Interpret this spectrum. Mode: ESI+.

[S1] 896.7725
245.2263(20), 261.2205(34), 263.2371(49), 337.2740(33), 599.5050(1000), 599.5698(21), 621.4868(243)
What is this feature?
triacylglycerol; TG 54:6; C57H98O6; [M+NH4]+.
Peak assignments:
  599.5050 C39H67O4+
  263.2371 C18H31O+
